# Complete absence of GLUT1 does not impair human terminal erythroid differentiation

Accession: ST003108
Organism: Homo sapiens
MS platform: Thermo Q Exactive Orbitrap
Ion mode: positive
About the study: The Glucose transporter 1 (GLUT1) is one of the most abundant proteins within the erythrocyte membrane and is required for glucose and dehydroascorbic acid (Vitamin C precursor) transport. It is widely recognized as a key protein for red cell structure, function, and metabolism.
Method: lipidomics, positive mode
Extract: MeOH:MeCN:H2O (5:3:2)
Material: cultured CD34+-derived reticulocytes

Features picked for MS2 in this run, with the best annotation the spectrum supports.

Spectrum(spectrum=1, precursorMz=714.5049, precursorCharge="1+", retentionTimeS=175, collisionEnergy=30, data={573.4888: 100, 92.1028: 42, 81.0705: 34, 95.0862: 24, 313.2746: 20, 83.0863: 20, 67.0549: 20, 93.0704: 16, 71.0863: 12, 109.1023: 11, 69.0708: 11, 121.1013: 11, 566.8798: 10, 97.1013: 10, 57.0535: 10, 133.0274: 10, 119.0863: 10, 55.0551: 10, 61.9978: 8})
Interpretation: Lipid: PE 34:3 (C39H72NO8P, [M+H]+). Sum composition; the individual chains are not resolved.
Fragment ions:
  55.0551 C4H7+
  67.0549 C5H7+
  69.0708 C5H9+
  71.0863 C5H11+
  81.0705 C6H9+
  83.0863 C6H11+
  93.0704 C7H9+
  95.0862 C7H11+
  97.1013 C7H13+
  109.1023 C8H13+
  119.0863 C9H11+
  121.1013 C9H13+
  313.2746 C19H37O3+
  573.4888 C37H65O4+

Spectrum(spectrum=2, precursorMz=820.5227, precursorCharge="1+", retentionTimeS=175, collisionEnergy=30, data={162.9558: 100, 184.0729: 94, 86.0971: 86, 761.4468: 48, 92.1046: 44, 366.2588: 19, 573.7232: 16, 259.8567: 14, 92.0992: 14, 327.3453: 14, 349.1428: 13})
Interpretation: Composition C42H81KNNaO8P+; not identified further. This ion alone may not settle the call.
Fragment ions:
  86.0971 C5H12N+

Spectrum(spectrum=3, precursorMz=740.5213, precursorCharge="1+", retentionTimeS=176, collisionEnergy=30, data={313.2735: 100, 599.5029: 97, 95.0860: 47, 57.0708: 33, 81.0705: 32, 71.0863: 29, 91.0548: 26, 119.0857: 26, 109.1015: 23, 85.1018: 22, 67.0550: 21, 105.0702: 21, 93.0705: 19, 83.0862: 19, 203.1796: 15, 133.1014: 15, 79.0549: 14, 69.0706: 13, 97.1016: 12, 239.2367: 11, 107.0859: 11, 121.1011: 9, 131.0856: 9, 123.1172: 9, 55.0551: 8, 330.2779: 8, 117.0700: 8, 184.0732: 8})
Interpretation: Composition C41H75NO8P+; not identified further. Likely class: Glycerophospholipids.
Fragment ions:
  55.0551 C4H7+
  57.0708 C4H9+
  67.0550 C5H7+
  69.0706 C5H9+
  71.0863 C5H11+
  79.0549 C6H7+
  81.0705 C6H9+
  83.0862 C6H11+
  85.1018 C6H13+
  91.0548 C7H7+
  93.0705 C7H9+
  95.0860 C7H11+
  97.1016 C7H13+
  105.0702 C8H9+
  107.0859 C8H11+
  109.1015 C8H13+
  117.0700 C9H9+
  119.0857 C9H11+
  121.1011 C9H13+
  123.1172 C9H15+
  131.0856 C10H11+
  133.1014 C10H13+
  184.0732 C5H15NO4P+
  203.1796 C15H23+
  239.2367 C16H31O+
  313.2735 C19H37O3+
  599.5029 C39H67O4+

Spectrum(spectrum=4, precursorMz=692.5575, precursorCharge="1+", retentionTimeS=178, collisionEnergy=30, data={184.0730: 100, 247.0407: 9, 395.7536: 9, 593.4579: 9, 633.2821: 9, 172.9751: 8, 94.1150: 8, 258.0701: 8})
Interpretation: Level 3: PC O-30:0 | C38H78NO7P | [M+H]+. Only the total of carbons and double bonds is known.
Fragment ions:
  184.0730 C5H15NO4P+

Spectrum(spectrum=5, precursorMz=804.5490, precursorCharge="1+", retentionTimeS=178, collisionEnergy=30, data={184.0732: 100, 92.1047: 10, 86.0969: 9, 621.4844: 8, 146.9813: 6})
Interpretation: Lipid PC 38:7 (C46H78NO8P, [M+H]+); chains and positions are not fixed.
Fragment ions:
  86.0969 C5H12N+
  184.0732 C5H15NO4P+
  621.4844 C34H70O7P+

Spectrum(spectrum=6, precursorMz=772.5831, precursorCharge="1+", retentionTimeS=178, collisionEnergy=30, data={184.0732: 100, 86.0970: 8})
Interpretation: Composition C43H83NO8P+; not identified further. Likely class: Glycerophospholipids.
Fragment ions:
  86.0970 C5H12N+
  184.0732 C5H15NO4P+

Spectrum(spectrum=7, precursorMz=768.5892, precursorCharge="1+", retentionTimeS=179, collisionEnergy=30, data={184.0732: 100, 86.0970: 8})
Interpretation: [M+H]+ of PC O-36:4, C44H82NO7P (rule-based lipid annotation).
Fragment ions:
  86.0970 C5H12N+
  184.0732 C5H15NO4P+

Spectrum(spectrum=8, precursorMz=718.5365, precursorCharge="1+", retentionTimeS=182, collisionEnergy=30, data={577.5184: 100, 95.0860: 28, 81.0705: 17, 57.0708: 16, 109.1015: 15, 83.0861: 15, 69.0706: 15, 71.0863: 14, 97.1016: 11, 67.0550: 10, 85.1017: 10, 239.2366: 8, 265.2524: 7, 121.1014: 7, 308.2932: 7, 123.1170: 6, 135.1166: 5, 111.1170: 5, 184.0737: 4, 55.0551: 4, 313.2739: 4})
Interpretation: Lipid: PE 34:1 (C39H76NO8P, [M+H]+). Sum composition; the individual chains are not resolved.
Fragment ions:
  55.0551 C4H7+
  57.0708 C4H9+
  67.0550 C5H7+
  69.0706 C5H9+
  71.0863 C5H11+
  81.0705 C6H9+
  83.0861 C6H11+
  85.1017 C6H13+
  95.0860 C7H11+
  97.1016 C7H13+
  109.1015 C8H13+
  111.1170 C8H15+
  121.1014 C9H13+
  123.1170 C9H15+
  135.1166 C10H15+
  239.2366 C16H31O+
  265.2524 C18H33O+
  313.2739 C19H37O3+
  577.5184 C37H69O4+

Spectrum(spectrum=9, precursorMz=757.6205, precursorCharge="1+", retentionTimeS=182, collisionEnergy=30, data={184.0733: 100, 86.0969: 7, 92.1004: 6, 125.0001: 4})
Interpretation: Fragments are those of a sphingomyelin. Mass fits SM 38:2;O2, C43H85N2O6P, as [M+H]+.
Fragment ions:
  86.0969 C5H12N+
  125.0001 C2H6O4P+
  184.0733 C5H15NO4P+

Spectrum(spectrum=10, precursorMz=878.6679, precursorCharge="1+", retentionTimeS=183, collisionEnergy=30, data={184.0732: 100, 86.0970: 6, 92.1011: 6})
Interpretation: Precursor ion composition C51H93NO8P+; no structure assigned.
Fragment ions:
  86.0970 C5H12N+
  184.0732 C5H15NO4P+

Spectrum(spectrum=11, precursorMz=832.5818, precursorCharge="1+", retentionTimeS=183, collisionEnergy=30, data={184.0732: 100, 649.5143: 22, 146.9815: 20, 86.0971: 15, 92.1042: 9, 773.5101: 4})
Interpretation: Composition C46H84NNaO8P+; not identified further. Likely class: Glycerophospholipids. This ion alone may not settle the call.
Fragment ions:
  86.0971 C5H12N+
  146.9815 C2H5NaO4P+
  773.5101 C43H75NaO8P+

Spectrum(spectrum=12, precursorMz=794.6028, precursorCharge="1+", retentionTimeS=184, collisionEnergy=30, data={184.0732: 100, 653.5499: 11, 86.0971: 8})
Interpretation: Composition C44H86NNaO7P+; not identified further. Likely class: Glycerophospholipids. This ion alone may not settle the call.
Fragment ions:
  86.0971 C5H12N+
